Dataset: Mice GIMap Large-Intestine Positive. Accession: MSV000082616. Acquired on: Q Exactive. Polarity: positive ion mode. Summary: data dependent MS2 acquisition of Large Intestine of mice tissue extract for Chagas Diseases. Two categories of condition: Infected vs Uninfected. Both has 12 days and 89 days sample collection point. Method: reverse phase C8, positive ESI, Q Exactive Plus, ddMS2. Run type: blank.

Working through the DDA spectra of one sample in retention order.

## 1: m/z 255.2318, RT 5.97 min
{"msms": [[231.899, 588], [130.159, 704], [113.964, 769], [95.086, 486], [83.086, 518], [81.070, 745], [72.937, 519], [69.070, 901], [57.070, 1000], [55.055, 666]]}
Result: Composition C16H31O2+; not identified further. Likely class: Fatty Acyls. Confidence 1.00.
Fragment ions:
  55.055 C4H7+
  57.070 C4H9+
  69.070 C5H9+
  81.070 C6H9+
  83.086 C6H11+
  95.086 C7H11+

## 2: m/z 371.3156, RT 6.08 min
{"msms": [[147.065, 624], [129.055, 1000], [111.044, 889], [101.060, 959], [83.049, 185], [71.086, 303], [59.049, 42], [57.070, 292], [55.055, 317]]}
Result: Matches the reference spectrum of Di(2-ethylhexyl) adipate. Formula C22H42O4, ion [M+H]+, structure CCCCC(CC)COC(=O)CCCCC(=O)OCC(CC)CCCC. Belongs to Lipids and lipid-like molecules > Fatty Acyls.
Fragment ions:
  55.055 C4H7+
  57.070 C4H9+ (piece *CCCC)
  71.086 C5H11+
  83.049 C5H7O+
  101.060 C5H9O2+
  111.044 C6H7O2+
  129.055 C6H9O3+
  147.065 C6H11O4+

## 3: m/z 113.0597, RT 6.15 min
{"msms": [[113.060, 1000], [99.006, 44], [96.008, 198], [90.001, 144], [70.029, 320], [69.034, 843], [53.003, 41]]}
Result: Composition C6H9O2+; not identified further. Likely class: Carboxylic acids and derivatives. Confidence 0.99.
Candidates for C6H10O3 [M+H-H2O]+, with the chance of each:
  (Hydroxyethyl)methacrylate, C=C(C)C(=O)OCCO, p=0.37
  something else, p=0.63
Fragment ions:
  53.003 C3HO+ loss of C3H8O
  69.034 C4H5O+ loss of C2H4O
  113.060 precursor

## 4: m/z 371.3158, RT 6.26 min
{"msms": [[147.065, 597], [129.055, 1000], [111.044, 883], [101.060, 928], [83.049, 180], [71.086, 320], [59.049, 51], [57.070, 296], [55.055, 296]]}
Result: [M+H]+ of Di(2-ethylhexyl) adipate (C22H42O4); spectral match. CCCCC(CC)COC(=O)CCCCC(=O)OCC(CC)CCCC. Compound class: Fatty Acyls.
Fragment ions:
  55.055 C4H7+
  57.070 C4H9+ (piece *CCCC)
  71.086 C5H11+
  83.049 C5H7O+
  101.060 C5H9O2+
  111.044 C6H7O2+
  129.055 C6H9O3+
  147.065 C6H11O4+

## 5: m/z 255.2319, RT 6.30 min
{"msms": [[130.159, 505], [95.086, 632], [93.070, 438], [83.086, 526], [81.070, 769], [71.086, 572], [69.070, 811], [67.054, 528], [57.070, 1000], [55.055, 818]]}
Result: Composition C16H31O2+; not identified further. Likely class: Fatty Acyls. Confidence 1.00.
Fragment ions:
  55.055 C4H7+
  57.070 C4H9+
  67.054 C5H7+
  69.070 C5H9+
  71.086 C5H11+
  81.070 C6H9+
  83.086 C6H11+
  93.070 C7H9+
  95.086 C7H11+

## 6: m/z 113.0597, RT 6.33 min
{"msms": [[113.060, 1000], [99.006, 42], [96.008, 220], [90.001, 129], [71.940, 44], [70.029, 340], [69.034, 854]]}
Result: Composition C6H9O2+; not identified further. Likely class: Carboxylic acids and derivatives. Confidence 0.99.
Candidates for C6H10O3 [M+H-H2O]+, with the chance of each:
  (Hydroxyethyl)methacrylate, C=C(C)C(=O)OCCO, p=0.37
  something else, p=0.63
Fragment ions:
  69.034 C4H5O+ loss of C2H4O
  113.060 precursor

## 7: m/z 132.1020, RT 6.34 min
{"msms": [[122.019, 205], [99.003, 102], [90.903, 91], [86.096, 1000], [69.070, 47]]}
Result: Ion C6H14NO2+, likely [M+H]+ of C6H13NO2; structure open. Likely class: Carboxylic acids and derivatives. Confidence 0.99.
Candidates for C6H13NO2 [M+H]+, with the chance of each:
  Leucine, CC(C)CC(N)C(=O)O, p=0.22
  Isoleucine, CCC(C)C(N)C(=O)O, p=0.13
  Norleucine, CCCCC(N)C(=O)O, p=0.03
  something else, p=0.62
Fragment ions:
  69.070 C5H9+ loss of CH5NO2
  86.096 C5H12N+ loss of CH2O2

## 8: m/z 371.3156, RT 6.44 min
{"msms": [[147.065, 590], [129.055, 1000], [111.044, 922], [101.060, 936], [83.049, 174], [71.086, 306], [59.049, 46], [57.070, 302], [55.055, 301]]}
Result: Neutral formula C22H42O4 ([M+H]+); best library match Di(2-ethylhexyl) adipate, SMILES CCCCC(CC)COC(=O)CCCCC(=O)OCC(CC)CCCC. Belongs to Lipids and lipid-like molecules / Fatty Acyls.
Fragment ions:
  55.055 C4H7+
  57.070 C4H9+ (piece *CCCC)
  71.086 C5H11+
  83.049 C5H7O+
  101.060 C5H9O2+
  111.044 C6H7O2+
  129.055 C6H9O3+
  147.065 C6H11O4+

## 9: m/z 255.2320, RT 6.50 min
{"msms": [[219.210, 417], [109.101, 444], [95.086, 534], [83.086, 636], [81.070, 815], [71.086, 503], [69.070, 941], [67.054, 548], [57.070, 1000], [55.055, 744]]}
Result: Composition C16H31O2+; not identified further. Likely class: Fatty Acyls. Confidence 1.00.
Fragment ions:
  55.055 C4H7+
  57.070 C4H9+
  67.054 C5H7+
  69.070 C5H9+
  71.086 C5H11+
  81.070 C6H9+
  83.086 C6H11+
  95.086 C7H11+
  109.101 C8H13+
  219.210 C16H27+ loss of 2 H2O

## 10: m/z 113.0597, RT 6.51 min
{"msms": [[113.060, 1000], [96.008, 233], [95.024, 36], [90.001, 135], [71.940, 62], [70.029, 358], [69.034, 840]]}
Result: Composition C6H9O2+; not identified further. Likely class: Carboxylic acids and derivatives. Confidence 0.99.
Candidates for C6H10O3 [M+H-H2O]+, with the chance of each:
  (Hydroxyethyl)methacrylate, C=C(C)C(=O)OCCO, p=0.37
  something else, p=0.63
Fragment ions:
  69.034 C4H5O+ loss of C2H4O
  113.060 precursor

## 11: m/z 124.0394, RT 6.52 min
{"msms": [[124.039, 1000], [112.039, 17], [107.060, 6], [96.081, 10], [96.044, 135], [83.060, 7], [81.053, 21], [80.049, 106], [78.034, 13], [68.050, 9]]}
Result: Composition C6H6NO2+; not identified further. Likely class: Pyridines and derivatives. Confidence 1.00.
Fragment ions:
  68.050 C4H6N+ loss of C2O2
  78.034 C5H4N+ loss of CH2O2
  80.049 C5H6N+ loss of CO2
  96.044 C5H6NO+ loss of CO
  124.039 precursor

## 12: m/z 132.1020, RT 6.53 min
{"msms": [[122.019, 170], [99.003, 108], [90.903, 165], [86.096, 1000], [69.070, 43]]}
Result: Ion C6H14NO2+, likely [M+H]+ of C6H13NO2; structure open. Likely class: Carboxylic acids and derivatives. Confidence 0.99.
Candidates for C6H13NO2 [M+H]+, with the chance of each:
  Leucine, CC(C)CC(N)C(=O)O, p=0.22
  Isoleucine, CCC(C)C(N)C(=O)O, p=0.13
  Norleucine, CCCCC(N)C(=O)O, p=0.03
  something else, p=0.62
Fragment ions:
  69.070 C5H9+ loss of CH5NO2
  86.096 C5H12N+ loss of CH2O2

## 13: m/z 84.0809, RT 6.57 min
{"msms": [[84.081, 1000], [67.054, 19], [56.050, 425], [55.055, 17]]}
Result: Composition C5H10N+; not identified further. Confidence 1.00.
Candidates, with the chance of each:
  Prolinol, OCC1CCCN1 as [M+H-H2O]+, p=0.19
  piperidin-3-ol, OC1CCCNC1 as [M+H-H2O]+, p=0.10
  Tetrahydropyridine, C1=CNCCC1 as [M+H]+, p=0.05
  something else, p=0.66
Fragment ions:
  55.055 C4H7+ loss of CH3N
  56.050 C3H6N+ loss of C2H4
  67.054 C5H7+ loss of NH3
  84.081 precursor

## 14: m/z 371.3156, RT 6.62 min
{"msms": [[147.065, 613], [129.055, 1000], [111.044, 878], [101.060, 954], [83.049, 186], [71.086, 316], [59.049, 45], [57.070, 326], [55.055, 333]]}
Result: C22H42O4, seen as [M+H]+. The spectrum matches Di(2-ethylhexyl) adipate, CCCCC(CC)COC(=O)CCCCC(=O)OCC(CC)CCCC (MSI level 2). Stereochemistry is not determined. (Fatty Acyls).
Fragment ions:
  55.055 C4H7+
  57.070 C4H9+ (piece *CCCC)
  71.086 C5H11+
  83.049 C5H7O+
  101.060 C5H9O2+
  111.044 C6H7O2+
  129.055 C6H9O3+
  147.065 C6H11O4+

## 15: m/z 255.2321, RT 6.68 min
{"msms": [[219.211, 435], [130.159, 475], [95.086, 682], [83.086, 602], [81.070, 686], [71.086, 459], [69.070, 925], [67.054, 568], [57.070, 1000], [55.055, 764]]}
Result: Composition C16H31O2+; not identified further. Likely class: Fatty Acyls. Confidence 1.00.
Fragment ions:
  55.055 C4H7+
  57.070 C4H9+
  67.054 C5H7+
  69.070 C5H9+
  71.086 C5H11+
  81.070 C6H9+
  83.086 C6H11+
  95.086 C7H11+
  219.211 C16H27+ loss of 2 H2O

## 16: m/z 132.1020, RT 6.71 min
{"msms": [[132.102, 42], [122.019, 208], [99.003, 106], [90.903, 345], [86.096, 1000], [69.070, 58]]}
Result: Ion C6H14NO2+, likely [M+H]+ of C6H13NO2; structure open. Likely class: Carboxylic acids and derivatives. Confidence 0.98.
Candidates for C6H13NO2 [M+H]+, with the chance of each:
  Leucine, CC(C)CC(N)C(=O)O, p=0.21
  Isoleucine, CCC(C)C(N)C(=O)O, p=0.13
  Norleucine, CCCCC(N)C(=O)O, p=0.03
  something else, p=0.63
Fragment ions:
  69.070 C5H9+ loss of CH5NO2
  86.096 C5H12N+ loss of CH2O2
  132.102 precursor

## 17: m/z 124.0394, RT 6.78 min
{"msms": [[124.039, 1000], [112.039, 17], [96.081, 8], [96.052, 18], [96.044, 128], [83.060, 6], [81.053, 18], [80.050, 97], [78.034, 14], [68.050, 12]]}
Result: nicotinic acid, C6H5NO2, [M+H]+, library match (level 2). SMILES C(=O)(O)c1cccnc1 Ambiguous: Isonicotinic acid (O=C(O)c1ccncc1) fits too. Compound class: Pyridines and derivatives.
Fragment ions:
  68.050 C4H6N+ loss of C2O2
  78.034 C5H4N+ loss of CH2O2
  80.050 C5H6N+ loss of CO2
  96.044 C5H6NO+ loss of CO
  124.039 precursor

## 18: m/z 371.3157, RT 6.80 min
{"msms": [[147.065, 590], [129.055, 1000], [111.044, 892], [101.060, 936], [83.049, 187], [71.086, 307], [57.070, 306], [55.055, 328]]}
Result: [M+H]+ of Di(2-ethylhexyl) adipate (C22H42O4); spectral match. CCCCC(CC)COC(=O)CCCCC(=O)OCC(CC)CCCC. Compound class: Lipids and lipid-like molecules / Fatty Acyls.
Fragment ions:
  55.055 C4H7+
  57.070 C4H9+ (piece *CCCC)
  71.086 C5H11+
  83.049 C5H7O+
  101.060 C5H9O2+
  111.044 C6H7O2+
  129.055 C6H9O3+
  147.065 C6H11O4+

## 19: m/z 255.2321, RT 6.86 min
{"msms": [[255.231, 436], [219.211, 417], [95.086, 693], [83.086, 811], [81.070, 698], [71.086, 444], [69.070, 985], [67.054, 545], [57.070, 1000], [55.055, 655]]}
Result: Composition C16H31O2+; not identified further. Likely class: Fatty Acyls. Confidence 1.00.
Fragment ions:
  55.055 C4H7+
  57.070 C4H9+
  67.054 C5H7+
  69.070 C5H9+
  71.086 C5H11+
  81.070 C6H9+
  83.086 C6H11+
  95.086 C7H11+
  219.211 C16H27+ loss of 2 H2O
  255.231 precursor

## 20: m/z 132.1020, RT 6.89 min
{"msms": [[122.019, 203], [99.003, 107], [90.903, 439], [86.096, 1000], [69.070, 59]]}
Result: Ion C6H14NO2+, likely [M+H]+ of C6H13NO2; structure open. Likely class: Carboxylic acids and derivatives. Confidence 0.98.
Candidates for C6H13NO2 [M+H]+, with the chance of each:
  Leucine, CC(C)CC(N)C(=O)O, p=0.21
  Isoleucine, CCC(C)C(N)C(=O)O, p=0.13
  Norleucine, CCCCC(N)C(=O)O, p=0.03
  something else, p=0.63
Fragment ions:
  69.070 C5H9+ loss of CH5NO2
  86.096 C5H12N+ loss of CH2O2
